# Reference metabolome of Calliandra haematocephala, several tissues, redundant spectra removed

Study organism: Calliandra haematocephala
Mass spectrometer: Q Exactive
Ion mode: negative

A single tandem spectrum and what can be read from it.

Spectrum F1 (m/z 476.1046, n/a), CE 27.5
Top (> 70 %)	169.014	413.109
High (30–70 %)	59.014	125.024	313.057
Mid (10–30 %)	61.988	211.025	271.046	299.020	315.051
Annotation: The ion is best explained as C18H22NO14-.
Peak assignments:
  315.051 C16H11O7-
  313.057 C13H13O9-
  271.046 C11H11O8-
  211.025 C9H7O6-
  169.014 C7H5O5-
  125.024 C6H5O3-
  59.014 C2H3O2-
